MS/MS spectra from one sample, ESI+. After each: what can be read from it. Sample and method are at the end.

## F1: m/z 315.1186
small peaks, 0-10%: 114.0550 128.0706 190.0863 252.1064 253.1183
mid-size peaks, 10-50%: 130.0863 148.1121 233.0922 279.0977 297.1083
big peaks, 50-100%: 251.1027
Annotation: The ion is C13H19N2O7+. Observed at 46 s.
Assigned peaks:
- 114.0550: C5H8NO2+
- 128.0706: C6H10NO2+ loss of C7H9NO5
- 130.0863: C6H12NO2+ loss of C7H7NO5
- 148.1121: C10H14N+ loss of C3H5NO7
- 190.0863: C11H12NO2+ loss of C2H7NO5
- 233.0922: C12H13N2O3+ loss of CH6O4
- 251.1027: C12H15N2O4+ loss of CH2O2 + H2O
- 253.1183: C12H17N2O4+ loss of CH2O3
- 279.0977: C13H15N2O5+ loss of 2 H2O
- 297.1083: C13H17N2O6+ loss of H2O

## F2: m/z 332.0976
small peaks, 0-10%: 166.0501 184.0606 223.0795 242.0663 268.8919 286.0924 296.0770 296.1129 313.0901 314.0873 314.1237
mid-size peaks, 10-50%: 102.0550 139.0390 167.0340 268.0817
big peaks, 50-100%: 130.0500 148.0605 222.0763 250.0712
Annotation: The ion is C13H18NO9+. Class: Carboxylic acids and derivatives. Observed at 49 s.
Assigned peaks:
- 102.0550: C4H8NO2+
- 130.0500: C5H8NO3+
- 139.0390: C7H7O3+ loss of C6H11NO6
- 148.0605: C5H10NO4+ loss of C8H8O5
- 166.0501: C8H8NO3+ loss of C5H10O6
- 167.0340: C8H7O4+ loss of C5H11NO5
- 184.0606: C8H10NO4+ loss of C5H8O5
- 222.0763: C11H12NO4+ loss of C2H6O5
- 242.0663: C10H12NO6+ loss of C3H6O3
- 250.0712: C12H12NO5+ loss of CH6O4
- 268.0817: C12H14NO6+ loss of CH2O2 + H2O
- 286.0924: C12H16NO7+ loss of CH2O2
- 296.0770: C13H14NO7+ loss of 2 H2O
- 314.0873: C13H16NO8+ loss of H2O

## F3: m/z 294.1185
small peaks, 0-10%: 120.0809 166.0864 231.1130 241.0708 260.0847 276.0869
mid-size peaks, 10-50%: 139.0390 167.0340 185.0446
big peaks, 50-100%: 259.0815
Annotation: Likely formula C11H16O8 ([M+NH4]+, ion C11H20NO8+). Observed at 66 s.
Assigned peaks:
- 139.0390: C7H7O3+ loss of C4H13NO5
- 166.0864: C9H12NO2+ loss of C2H8O6
- 167.0340: C8H7O4+ loss of C3H13NO4
- 185.0446: C8H9O5+ loss of C3H11NO3
- 241.0708: C11H13O6+ loss of 2 H2O + NH3
- 259.0815: C11H15O7+ loss of H2O + NH3

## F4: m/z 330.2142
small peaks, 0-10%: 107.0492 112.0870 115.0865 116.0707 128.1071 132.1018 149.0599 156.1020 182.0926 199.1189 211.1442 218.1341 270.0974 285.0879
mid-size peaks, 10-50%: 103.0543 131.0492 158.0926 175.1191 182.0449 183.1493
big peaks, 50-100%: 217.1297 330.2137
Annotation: Likely formula C14H27N5O4 ([M+H]+, ion C14H28N5O4+). Observed at 79 s.
Assigned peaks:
- 103.0543: C8H7+
- 107.0492: C7H7O+
- 112.0870: C5H10N3+
- 115.0865: C5H11N2O+
- 116.0707: C5H10NO2+
- 128.1071: C7H14NO+
- 131.0492: C9H7O+ loss of C5H21N5O3
- 132.1018: C6H14NO2+ loss of C8H14N4O2
- 149.0599: C9H9O2+ loss of C5H19N5O2
- 156.1020: C8H14NO2+ loss of C6H14N4O2
- 158.0926: C6H12N3O2+ loss of C8H16N2O2
- 175.1191: C6H15N4O2+ loss of C8H13NO2
- 182.0926: C8H12N3O2+ loss of C6H16N2O2
- 183.1493: C10H19N2O+ loss of C4H9N3O3
- 199.1189: C8H15N4O2+ loss of C6H13NO2
- 211.1442: C11H19N2O2+ loss of C3H9N3O2
- 217.1297: C8H17N4O3+ loss of C6H11NO
- 330.2137: precursor

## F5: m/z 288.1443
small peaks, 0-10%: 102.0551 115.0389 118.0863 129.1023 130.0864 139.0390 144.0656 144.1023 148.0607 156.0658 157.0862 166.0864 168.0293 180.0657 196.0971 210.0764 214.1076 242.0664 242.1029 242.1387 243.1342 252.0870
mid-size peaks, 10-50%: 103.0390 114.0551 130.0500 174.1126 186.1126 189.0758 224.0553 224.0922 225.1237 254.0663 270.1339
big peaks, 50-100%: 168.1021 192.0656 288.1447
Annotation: Likely formula C13H21NO6 ([M+H]+, ion C13H22NO6+). Class: Carboxylic acids and derivatives. Observed at 107 s.
Assigned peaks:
- 102.0551: C4H8NO2+ loss of C9H14O4
- 103.0390: C4H7O3+ loss of C9H15NO3
- 114.0551: C5H8NO2+ loss of C8H14O4
- 115.0389: C5H7O3+ loss of C8H15NO3
- 118.0863: C5H12NO2+ loss of C8H10O4
- 130.0500: C5H8NO3+ loss of C8H14O3
- 130.0864: C6H12NO2+ loss of C7H10O4
- 139.0390: C7H7O3+ loss of C6H15NO3
- 144.0656: C6H10NO3+ loss of C7H12O3
- 144.1023: C7H14NO2+ loss of C6H8O4
- 148.0607: C5H10NO4+ loss of C8H12O2
- 156.0658: C7H10NO3+ loss of C6H12O3
- 157.0862: C8H13O3+ loss of C5H9NO3
- 166.0864: C9H12NO2+ loss of C4H10O4
- 168.1021: C9H14NO2+ loss of C4H8O4
- 174.1126: C8H16NO3+ loss of C5H6O3
- 186.1126: C9H16NO3+ loss of C4H6O3
- 189.0758: C8H13O5+ loss of C5H9NO
- 192.0656: C10H10NO3+ loss of C3H12O3
- 196.0971: C10H14NO3+ loss of C3H8O3
- 210.0764: C10H12NO4+ loss of C3H10O2
- 214.1076: C10H16NO4+ loss of C3H6O2
- 224.0922: C11H14NO4+ loss of C2H8O2
- 242.1029: C11H16NO5+ loss of C2H6O
- 242.1387: C12H20NO4+ loss of CH2O2
- 270.1339: C13H20NO5+ loss of H2O
- 288.1447: precursor

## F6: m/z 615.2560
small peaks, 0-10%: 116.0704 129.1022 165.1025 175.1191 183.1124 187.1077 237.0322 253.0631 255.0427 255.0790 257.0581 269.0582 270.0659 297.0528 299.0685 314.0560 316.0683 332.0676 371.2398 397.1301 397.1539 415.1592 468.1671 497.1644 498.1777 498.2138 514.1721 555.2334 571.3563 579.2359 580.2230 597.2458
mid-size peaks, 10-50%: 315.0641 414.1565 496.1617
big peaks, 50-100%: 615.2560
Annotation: Formula C29H35FN6O8 ([M+H]+), rings plus double bonds: 15. No structure assigned. Observed at 122 s.
Assigned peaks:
- 116.0704: C5H10NO2+
- 129.1022: C6H13N2O+
- 165.1025: C9H13N2O+
- 175.1191: C6H15N4O2+
- 183.1124: C9H15N2O2+
- 187.1077: C8H15N2O3+
- 255.0790: C12H8FN6+
- 315.0641: C13H8FN6O3+
- 496.1617: C24H23FN5O6+ loss of C5H13NO2
- 514.1721: C24H25FN5O7+ loss of C5H11NO
- 579.2359: C29H32FN6O6+ loss of 2 H2O
- 580.2230: C29H31FN5O7+ loss of H2O + NH3
- 597.2458: C29H34FN6O7+ loss of H2O
- 615.2560: precursor

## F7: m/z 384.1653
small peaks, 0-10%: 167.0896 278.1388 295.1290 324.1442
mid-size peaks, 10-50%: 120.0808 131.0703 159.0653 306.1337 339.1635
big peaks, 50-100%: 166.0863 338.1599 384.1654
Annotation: The ion is C18H26NO8+. Class: Carboxylic acids and derivatives. Observed at 126 s.
Assigned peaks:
- 120.0808: C8H10N+
- 131.0703: C6H11O3+
- 159.0653: C7H11O4+
- 166.0863: C9H12NO2+
- 278.1388: C15H20NO4+ loss of C3H6O4
- 306.1337: C16H20NO5+ loss of C2H6O3
- 324.1442: C16H22NO6+ loss of C2H4O2
- 338.1599: C17H24NO6+ loss of CH2O2
- 384.1654: precursor

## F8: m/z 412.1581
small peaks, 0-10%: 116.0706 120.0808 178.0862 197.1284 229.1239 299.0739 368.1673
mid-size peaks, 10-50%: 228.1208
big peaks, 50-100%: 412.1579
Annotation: Likely formula C17H27NO9 ([M+Na]+, ion C17H27NNaO9+). Class: Carboxylic acids and derivatives. Another ion of the same compound would help confirm this. Observed at 156 s.
Assigned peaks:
- 116.0706: C5H10NO2+
- 120.0808: C8H10N+
- 178.0862: C10H12NO2+
- 228.1208: C9H19NNaO4+ loss of C8H8O5
- 299.0739: C11H16NaO8+ loss of C6H11NO
- 368.1673: C16H27NNaO7+ loss of CO2
- 412.1579: precursor

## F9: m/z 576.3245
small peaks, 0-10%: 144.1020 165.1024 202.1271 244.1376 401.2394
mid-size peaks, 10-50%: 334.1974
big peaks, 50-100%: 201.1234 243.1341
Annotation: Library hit: MFO-1; C25H45N5O10; [M+H]+; CC(=O)N(O)CCCCCNC(=O)CCC(=O)N(O)CCCCCNC(=O)CCC(=O)N(O)CCCCC(=O)O. Belongs to Lipids and lipid-like molecules > Fatty Acyls. Observed at 172 s.
Assigned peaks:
- 144.1020: C7H14NO2+ (*CCCCCN(O)C(C)=O)
- 165.1024: C9H13N2O+
- 201.1234: C9H17N2O3+ (*CC(=O)NCCCCCN(O)C(C)=O)
- 243.1341: C11H19N2O4+ (*C(=O)CCC(=O)NCCCCCN(O)C(C)=O)
- 334.1974: C14H28N3O6+ (*N(O)CCCCCNC(=O)CCC(=O)N(O)CCCCC(=O)O)

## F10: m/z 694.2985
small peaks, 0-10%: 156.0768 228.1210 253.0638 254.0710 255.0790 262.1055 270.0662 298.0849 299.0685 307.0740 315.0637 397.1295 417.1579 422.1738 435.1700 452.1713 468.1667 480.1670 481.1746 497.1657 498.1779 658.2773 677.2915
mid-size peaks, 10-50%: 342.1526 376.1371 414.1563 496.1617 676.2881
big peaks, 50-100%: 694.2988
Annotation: Formula C35H38F3N7O5 ([M+H]+), rings plus double bonds: 19. No structure assigned. Observed at 173 s.
Assigned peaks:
- 156.0768: C6H10N3O2+
- 496.1617: C27H22N5O5+ loss of C8H17F3N2
- 658.2773: C35H35F3N7O3+ loss of 2 H2O
- 676.2881: C35H37F3N7O4+ loss of H2O
- 694.2988: precursor

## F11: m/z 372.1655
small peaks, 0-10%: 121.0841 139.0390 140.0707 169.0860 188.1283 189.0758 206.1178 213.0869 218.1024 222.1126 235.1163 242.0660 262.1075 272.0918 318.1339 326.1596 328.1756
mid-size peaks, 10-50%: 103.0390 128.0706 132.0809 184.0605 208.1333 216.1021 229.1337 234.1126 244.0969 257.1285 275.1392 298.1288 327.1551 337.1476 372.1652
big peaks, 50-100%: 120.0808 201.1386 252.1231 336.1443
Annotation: Likely formula C17H25NO8 ([M+H]+, ion C17H26NO8+). Observed at 174 s.
Assigned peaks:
- 103.0390: C4H7O3+
- 120.0808: C8H10N+
- 128.0706: C6H10NO2+
- 132.0809: C9H10N+
- 139.0390: C7H7O3+
- 140.0707: C7H10NO2+
- 169.0860: C9H13O3+
- 184.0605: C8H10NO4+ loss of C9H16O4
- 188.1283: C9H18NO3+ loss of C8H8O5
- 189.0758: C8H13O5+ loss of C9H13NO3
- 206.1178: C12H16NO2+ loss of C5H10O6
- 208.1333: C12H18NO2+ loss of C5H8O6
- 218.1024: C9H16NO5+ loss of C8H10O3
- 222.1126: C12H16NO3+ loss of C5H10O5
- 234.1126: C13H16NO3+ loss of C4H10O5
- 242.0660: C10H12NO6+ loss of C7H14O2
- 244.0969: C14H14NO3+ loss of C3H12O5
- 252.1231: C13H18NO4+ loss of C4H8O4
- 262.1075: C14H16NO4+ loss of C3H10O4
- 272.0918: C15H14NO4+ loss of C2H12O4
- 298.1288: C14H20NO6+ loss of C3H6O2
- 318.1339: C17H20NO5+ loss of 3 H2O
- 326.1596: C16H24NO6+ loss of CH2O2
- 328.1756: C16H26NO6+ loss of CO2
- 336.1443: C17H22NO6+ loss of 2 H2O
- 372.1652: precursor

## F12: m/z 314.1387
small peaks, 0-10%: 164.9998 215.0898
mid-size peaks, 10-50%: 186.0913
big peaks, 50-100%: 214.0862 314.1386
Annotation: Ion formula probably C18H20NO4+. Observed at 185 s.
Assigned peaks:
- 186.0913: C12H12NO+ loss of C6H8O3
- 214.0862: C13H12NO2+ loss of C5H8O2
- 314.1386: precursor

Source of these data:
Sample origin: Actinobacteria bacterium OV320
Instrument: Q Exactive
Preparation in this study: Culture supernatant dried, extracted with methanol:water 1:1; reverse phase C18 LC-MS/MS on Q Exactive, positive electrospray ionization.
Sample: material: culture supernatant; medium: R2A; extract: methanol-water (1:1); strain: Actinobacteria bacterium OV320; method: C18 reverse phase, positive mode, Q Exactive
Study: Populus trees 153 microbial isolates
Repository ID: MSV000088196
